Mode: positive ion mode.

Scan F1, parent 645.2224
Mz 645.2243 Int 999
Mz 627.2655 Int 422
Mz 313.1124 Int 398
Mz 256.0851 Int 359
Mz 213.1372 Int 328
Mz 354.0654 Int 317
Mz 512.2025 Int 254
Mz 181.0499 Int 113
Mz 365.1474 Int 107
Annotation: Unassigned. tR 845 s.

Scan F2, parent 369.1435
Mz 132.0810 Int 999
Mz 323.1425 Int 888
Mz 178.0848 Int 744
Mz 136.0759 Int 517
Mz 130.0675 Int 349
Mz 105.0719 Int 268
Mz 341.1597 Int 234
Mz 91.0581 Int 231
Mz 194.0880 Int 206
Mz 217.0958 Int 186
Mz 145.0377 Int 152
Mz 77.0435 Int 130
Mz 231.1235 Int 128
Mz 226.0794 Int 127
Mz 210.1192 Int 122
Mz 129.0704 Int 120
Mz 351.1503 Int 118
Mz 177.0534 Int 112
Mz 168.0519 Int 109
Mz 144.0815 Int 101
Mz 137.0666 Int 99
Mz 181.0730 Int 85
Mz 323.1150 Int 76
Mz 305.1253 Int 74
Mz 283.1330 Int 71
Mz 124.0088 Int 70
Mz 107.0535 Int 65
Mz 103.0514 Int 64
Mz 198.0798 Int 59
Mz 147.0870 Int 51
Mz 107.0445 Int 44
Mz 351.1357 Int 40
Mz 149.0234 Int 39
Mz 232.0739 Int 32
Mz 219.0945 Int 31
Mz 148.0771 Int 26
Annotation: Likely formula C20H20N2O5 ([M+H]+, ion C20H21N2O5+). Class: Carboxylic acids and derivatives. Estimated probability 0.92. tR 846 s.
Annotated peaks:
- 283.1330: C18H19O3+ (loss of C2H2N2O2)
- 226.0794: C18H10+•
- 144.0815: C10H10N+
- 136.0759: C8H10NO+
- 132.0810: C9H10N+
- 129.0704: C10H9+
- 107.0445: C2H7N2O3+
- 103.0514: C3H7N2O2+

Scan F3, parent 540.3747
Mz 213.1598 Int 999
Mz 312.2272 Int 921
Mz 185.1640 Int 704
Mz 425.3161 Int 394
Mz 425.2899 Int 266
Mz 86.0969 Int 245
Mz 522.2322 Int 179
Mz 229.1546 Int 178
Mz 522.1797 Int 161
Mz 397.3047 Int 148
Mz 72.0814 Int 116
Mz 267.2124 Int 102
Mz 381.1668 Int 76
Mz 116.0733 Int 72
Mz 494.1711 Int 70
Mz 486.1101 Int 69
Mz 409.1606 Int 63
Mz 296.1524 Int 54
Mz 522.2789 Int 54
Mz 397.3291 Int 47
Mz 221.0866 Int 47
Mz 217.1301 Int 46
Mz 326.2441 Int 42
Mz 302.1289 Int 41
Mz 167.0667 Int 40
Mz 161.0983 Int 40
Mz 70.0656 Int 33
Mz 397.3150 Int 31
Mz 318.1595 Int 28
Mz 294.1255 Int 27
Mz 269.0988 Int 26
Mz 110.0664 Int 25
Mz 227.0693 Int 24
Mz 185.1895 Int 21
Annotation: Likely formula C27H49N5O6 ([M+H]+, ion C27H50N5O6+). Estimated probability 0.96. tR 849 s.
Annotated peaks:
- 397.3291: C24H45O4+ (loss of C3H5N5O2)
- 326.2441: C17H32N3O3+
- 312.2272: C16H30N3O3+
- 267.2124: C20H27+
- 229.1546: C11H21N2O3+
- 217.1301: C8H17N4O3+
- 213.1598: C11H21N2O2+
- 167.0667: C4H11N2O5+
- 86.0969: C5H12N+
- 72.0814: C4H10N+

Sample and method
Source given for the study: vinegar
MS platform: Agilent 5977B,  TripleTOF5600
Material: commercial vinegar
Dataset: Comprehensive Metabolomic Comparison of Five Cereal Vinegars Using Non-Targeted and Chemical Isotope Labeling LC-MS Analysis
Keywords: GC-MS, LC-MS
